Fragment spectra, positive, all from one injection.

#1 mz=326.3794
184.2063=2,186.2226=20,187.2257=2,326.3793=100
Didecyl-dimethylammonium, CCCCCCCCCC[N+](C)(C)CCCCCCCCCC or a close isomer (C22H48N, [M]+). Class: Organonitrogen compounds. It comes off at 428 s.
Structure candidates for C22H48N [M]+, most likely first: 96% Didecyl-dimethylammonium, CCCCCCCCCC[N+](C)(C)CCCCCCCCCC; 4% other
Annotated peaks: 184.2063 = C12H26N+; 186.2226 = C12H28N+; 326.3793 = C22H48N+ (precursor)

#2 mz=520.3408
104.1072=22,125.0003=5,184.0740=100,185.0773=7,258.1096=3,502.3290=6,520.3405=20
LPC 18:2, C26H50NO7P, [M+H]+; lysophosphatidylcholine by its class-specific fragments. It comes off at 383 s.
Annotated peaks: 104.1072 = C5H14NO+; 125.0003 = C2H6O4P+; 184.0740 = C5H15NO4P+; 502.3290 = C26H49NO6P+; 520.3405 = C26H51NO7P+ (precursor)

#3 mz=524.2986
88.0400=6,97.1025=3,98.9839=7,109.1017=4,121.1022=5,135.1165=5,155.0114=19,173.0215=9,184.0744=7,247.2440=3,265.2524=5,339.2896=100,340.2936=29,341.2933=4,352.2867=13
[M+H]+ of C24H46NO9P. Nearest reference: LPS 18:1; the fit is partial. Double-bond position and branching are not determined. It comes off at 398 s.
Annotated peaks: 88.0400 = C3H6NO2+; 98.9839 = H4O4P+; 109.1017 = C8H13+; 121.1022 = C9H13+; 155.0114 = C3H8O5P+; 173.0215 = C3H10O6P+; 265.2524 = C18H33O+; 339.2896 = C21H39O3+; 352.2867 = C21H38NO3+

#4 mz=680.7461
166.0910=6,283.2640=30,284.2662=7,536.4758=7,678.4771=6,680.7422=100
Unassigned. It comes off at 469 s.

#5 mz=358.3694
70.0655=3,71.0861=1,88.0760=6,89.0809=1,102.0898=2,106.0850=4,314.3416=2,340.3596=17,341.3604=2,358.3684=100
The ion is C22H48NO2+. It comes off at 422 s.
Annotated peaks: 71.0861 = C5H11+; 314.3416 = C20H44NO+; 340.3596 = C22H46NO+; 358.3684 = C22H48NO2+ (precursor)

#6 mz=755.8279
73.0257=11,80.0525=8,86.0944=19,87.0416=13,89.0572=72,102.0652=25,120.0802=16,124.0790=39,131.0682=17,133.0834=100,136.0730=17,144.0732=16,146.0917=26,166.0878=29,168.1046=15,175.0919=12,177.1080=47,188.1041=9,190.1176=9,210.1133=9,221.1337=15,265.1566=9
No annotation. It comes off at 309 s.

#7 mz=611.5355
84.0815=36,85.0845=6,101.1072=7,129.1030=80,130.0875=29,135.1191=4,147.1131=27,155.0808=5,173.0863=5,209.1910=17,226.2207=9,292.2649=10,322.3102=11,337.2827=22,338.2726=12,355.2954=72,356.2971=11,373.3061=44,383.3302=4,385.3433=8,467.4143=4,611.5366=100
Likely formula C36H70N2O5 ([M+H]+, ion C36H71N2O5+). Class: Carboxylic acids and derivatives. It comes off at 527 s.
Structure candidates for C36H70N2O5 [M+H]+, most likely first: 17% CCCCCCCCCCCCCCCC(=O)OC(CCCCCCCCCCC)CC(=O)NC(CCCCN)C(=O)O (in silico); 3% CCCCCCCCCCCCCCCC(=O)NCCCCC(NC(=O)CC(O)CCCCCCCCCCC)C(=O)O (in silico); 80% other
Annotated peaks: 84.0815 = C5H10N+; 101.1072 = C5H13N2+; 129.1030 = C6H13N2O+; 130.0875 = C6H12NO2+; 147.1131 = C6H15N2O2+; 209.1910 = C14H25O+; 292.2649 = C19H34NO+; 322.3102 = C21H40NO+; 355.2954 = C20H39N2O3+; 373.3061 = C20H41N2O4+; 383.3302 = C22H43N2O3+; 385.3433 = C22H45N2O3+; 467.4143 = C29H55O4+; 611.5366 = C36H71N2O5+ (precursor)

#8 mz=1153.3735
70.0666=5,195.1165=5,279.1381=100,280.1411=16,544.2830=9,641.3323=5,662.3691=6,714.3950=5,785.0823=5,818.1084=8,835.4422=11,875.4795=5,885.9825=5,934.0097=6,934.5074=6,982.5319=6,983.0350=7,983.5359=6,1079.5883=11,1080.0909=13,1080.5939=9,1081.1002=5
Unknown. It comes off at 257 s.

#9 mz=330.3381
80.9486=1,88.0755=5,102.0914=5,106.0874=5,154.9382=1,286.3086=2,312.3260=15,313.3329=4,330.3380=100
The ion is C20H44NO2+. It comes off at 387 s.
Structure candidates, most likely first: 48% 2-[hexadecyl(2-hydroxyethyl)amino]ethanol, CCCCCCCCCCCCCCCCN(CCO)CCO as [M+H]+; 3% eicosanoate, CCCCCCCCCCCCCCCCCCCC(=O)O as [M+NH4]+; 49% other
Annotated peaks: 88.0755 = C4H10NO+; 102.0914 = C5H12NO+; 106.0874 = C4H12NO2+; 312.3260 = C20H42NO+; 330.3380 = C20H44NO2+ (precursor)

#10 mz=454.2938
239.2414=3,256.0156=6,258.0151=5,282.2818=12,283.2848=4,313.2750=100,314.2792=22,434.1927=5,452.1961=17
lysophosphatidylethanolamine; LPE 16:0; C21H44NO7P; [M+H]+. It comes off at 389 s.
Annotated peaks: 282.2818 = C18H36NO+; 313.2750 = C19H37O3+

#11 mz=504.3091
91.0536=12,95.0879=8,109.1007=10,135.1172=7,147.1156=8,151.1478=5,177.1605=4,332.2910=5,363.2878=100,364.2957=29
Lipid: LPE 20:3 (C25H46NO7P, [M+H]+). Double-bond position and branching are not determined. It comes off at 386 s.
Annotated peaks: 91.0536 = C7H7+; 109.1007 = C8H13+; 135.1172 = C10H15+; 151.1478 = C11H19+

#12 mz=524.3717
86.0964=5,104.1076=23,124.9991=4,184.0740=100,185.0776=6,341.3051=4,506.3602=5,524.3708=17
lysophosphatidylcholine; LPC 18:0; C26H54NO7P; [M+H]+. It comes off at 437 s.
Annotated peaks: 86.0964 = C5H12N+; 104.1076 = C5H14NO+; 184.0740 = C5H15NO4P+; 341.3051 = C21H41O3+; 506.3602 = C26H53NO6P+; 524.3708 = C26H55NO7P+ (precursor)

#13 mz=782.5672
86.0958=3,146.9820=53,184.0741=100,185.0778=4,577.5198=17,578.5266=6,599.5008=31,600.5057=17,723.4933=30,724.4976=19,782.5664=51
C42H82NO8P, [M+Na]+: PC 34:1 or an isomer (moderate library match). Sum composition; the individual chains are not resolved. It comes off at 516 s.
Annotated peaks: 86.0958 = C5H12N+; 146.9820 = C2H5NaO4P+; 723.4933 = C39H73NaO8P+; 782.5664 = C42H82NNaO8P+ (precursor)

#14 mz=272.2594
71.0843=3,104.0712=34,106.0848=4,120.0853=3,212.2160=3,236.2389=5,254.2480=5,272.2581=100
Likely formula C16H33NO2 ([M+H]+, ion C16H34NO2+). It comes off at 332 s.
Structure candidates, most likely first: 50% 2-(Dodecyldimethylammonio)acetate, CCCCCCCCCCCC[N+](C)(C)CC(=O)[O-] as [M+H]+; 9% Dodecyl methacrylate, C=C(C)C(=O)OCCCCCCCCCCCC as [M+NH4]+; 41% other
Annotated peaks: 104.0712 = C4H10NO2+; 236.2389 = C16H30N+; 254.2480 = C16H32NO+; 272.2581 = C16H34NO2+ (precursor)

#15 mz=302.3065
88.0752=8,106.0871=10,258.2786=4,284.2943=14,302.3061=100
The ion is C18H40NO2+. It comes off at 355 s.
Annotated peaks: 258.2786 = C16H36NO+; 284.2943 = C18H38NO+; 302.3061 = C18H40NO2+ (precursor)

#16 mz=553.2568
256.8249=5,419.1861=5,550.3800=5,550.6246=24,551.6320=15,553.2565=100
Not annotated. It comes off at 488 s.

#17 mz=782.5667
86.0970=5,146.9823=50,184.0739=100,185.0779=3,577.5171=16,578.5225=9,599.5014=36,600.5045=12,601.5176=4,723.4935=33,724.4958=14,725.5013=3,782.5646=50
The ion is C42H82NNaO8P+. Class: Glycerophospholipids. It comes off at 517 s.
Annotated peaks: 86.0970 = C5H12N+; 146.9823 = C2H5NaO4P+; 723.4935 = C39H73NaO8P+; 782.5646 = C42H82NNaO8P+ (precursor)

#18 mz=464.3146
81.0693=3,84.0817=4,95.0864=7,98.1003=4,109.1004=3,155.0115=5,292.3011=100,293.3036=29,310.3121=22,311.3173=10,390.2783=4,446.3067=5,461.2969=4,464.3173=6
Likely formula C23H46NO6P ([M+H]+, ion C23H47NO6P+). Class: Glycerophospholipids. It comes off at 410 s.
Structure candidates for C23H46NO6P [M+H]+, most likely first: 14% CCCCCC=CCC=CCCCCCCCCNCCOP(=O)(O)OCC(O)CO (in silico); 86% other
Annotated peaks: 84.0817 = C5H10N+; 95.0864 = C7H11+; 155.0115 = C3H8O5P+; 292.3011 = C20H38N+; 310.3121 = C20H40NO+; 390.2783 = C20H41NO4P+; 446.3067 = C23H45NO5P+; 464.3173 = C23H47NO6P+ (precursor)

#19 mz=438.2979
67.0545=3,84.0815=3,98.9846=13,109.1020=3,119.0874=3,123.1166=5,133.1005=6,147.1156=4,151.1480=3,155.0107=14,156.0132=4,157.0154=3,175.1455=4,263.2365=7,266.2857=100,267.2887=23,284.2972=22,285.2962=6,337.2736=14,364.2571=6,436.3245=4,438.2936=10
Tentative: LPE O-16:1 (C21H44NO6P, [M+H]+). Double-bond position and branching are not determined. It comes off at 402 s.
Annotated peaks: 84.0815 = C5H10N+; 98.9846 = H4O4P+; 109.1020 = C8H13+; 155.0107 = C3H8O5P+; 266.2857 = C18H36N+; 284.2972 = C18H38NO+

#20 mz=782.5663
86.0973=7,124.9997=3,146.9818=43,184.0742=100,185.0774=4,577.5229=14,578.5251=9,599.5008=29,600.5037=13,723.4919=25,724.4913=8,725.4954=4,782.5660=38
The ion is C42H82NNaO8P+. It comes off at 511 s.
Annotated peaks: 86.0973 = C5H12N+; 146.9818 = C2H5NaO4P+; 577.5229 = C37H69O4+; 723.4919 = C39H73NaO8P+; 724.4913 = C38H72NNaO8P+; 782.5660 = C42H82NNaO8P+ (precursor)

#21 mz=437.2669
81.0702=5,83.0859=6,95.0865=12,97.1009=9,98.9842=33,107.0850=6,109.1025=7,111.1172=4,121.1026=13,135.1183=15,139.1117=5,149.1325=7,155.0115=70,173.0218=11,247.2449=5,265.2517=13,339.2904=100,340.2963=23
Lipid LPA 18:1 (C21H41O7P, [M+H]+), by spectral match. The chain is known only by its carbons and double bonds. It comes off at 431 s.
Annotated peaks: 81.0702 = C6H9+; 83.0859 = C6H11+; 95.0865 = C7H11+; 97.1009 = C7H13+; 98.9842 = H4O4P+; 107.0850 = C8H11+; 109.1025 = C8H13+; 111.1172 = C8H15+; 121.1026 = C9H13+; 135.1183 = C10H15+; 149.1325 = C11H17+; 155.0115 = C3H8O5P+; 173.0218 = C3H10O6P+; 265.2517 = C18H33O+; 339.2904 = C21H39O3+

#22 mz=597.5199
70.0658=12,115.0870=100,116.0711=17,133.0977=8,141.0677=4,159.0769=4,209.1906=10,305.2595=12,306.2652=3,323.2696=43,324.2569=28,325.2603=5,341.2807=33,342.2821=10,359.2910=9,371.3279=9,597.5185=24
Likely formula C35H68N2O5 ([M+H]+, ion C35H69N2O5+). Class: Carboxylic acids and derivatives. It comes off at 528 s.
Structure candidates for C35H68N2O5 [M+H]+, most likely first: 19% CCCCCCCCCCCCCCCC(=O)OC(CCCCCCCCCCC)CC(=O)NC(CCCN)C(=O)O (in silico); 4% CCCCCCCCCCCCCCCC(=O)OC(CCCCCC)CCCCCCC(=O)NC(CCCN)C(=O)O; 3% CCCCCCCCCCCCCCCC(=O)NCCCC(NC(=O)CC(O)CCCCCCCCCCC)C(=O)O (in silico); 74% other
Annotated peaks: 70.0658 = C4H8N+; 115.0870 = C5H11N2O+; 116.0711 = C5H10NO2+; 133.0977 = C5H13N2O2+; 209.1906 = C14H25O+; 305.2595 = C19H33N2O+; 323.2696 = C19H35N2O2+; 324.2569 = C22H32N2+•; 341.2807 = C19H37N2O3+; 359.2910 = C19H39N2O4+; 371.3279 = C21H43N2O3+; 597.5185 = C35H69N2O5+ (precursor)

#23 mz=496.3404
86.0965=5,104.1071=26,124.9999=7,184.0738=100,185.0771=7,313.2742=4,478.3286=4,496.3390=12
Lipid: LPC 16:0 (C24H50NO7P, [M+H]+). It comes off at 397 s.
Annotated peaks: 86.0965 = C5H12N+; 104.1071 = C5H14NO+; 124.9999 = C2H6O4P+; 184.0738 = C5H15NO4P+; 313.2742 = C19H37O3+; 496.3390 = C24H51NO7P+ (precursor)

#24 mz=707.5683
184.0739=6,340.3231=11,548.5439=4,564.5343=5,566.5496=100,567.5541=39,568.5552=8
The ion is C38H80N2O7P+. It comes off at 489 s.
Annotated peaks: 184.0739 = C5H15NO4P+; 340.3231 = C21H42NO2+; 564.5343 = C36H70NO3+; 566.5496 = C36H72NO3+

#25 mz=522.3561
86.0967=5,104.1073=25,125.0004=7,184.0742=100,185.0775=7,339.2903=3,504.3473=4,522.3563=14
Level 3: LPC 18:1 | C26H52NO7P | [M+H]+. Double-bond position and branching are not determined. It comes off at 407 s.
Annotated peaks: 86.0967 = C5H12N+; 104.1073 = C5H14NO+; 125.0004 = C2H6O4P+; 184.0742 = C5H15NO4P+; 522.3563 = C26H53NO7P+ (precursor)

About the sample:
Sample origin: Homo sapiens
MS platform: maXis
Preparation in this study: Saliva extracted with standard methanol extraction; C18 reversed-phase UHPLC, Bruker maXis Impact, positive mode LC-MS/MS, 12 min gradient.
Time: time point 3
Method: Vials
Extract: methanol
Material: saliva
Data set: SEED - Saliva Metabolomics
Repository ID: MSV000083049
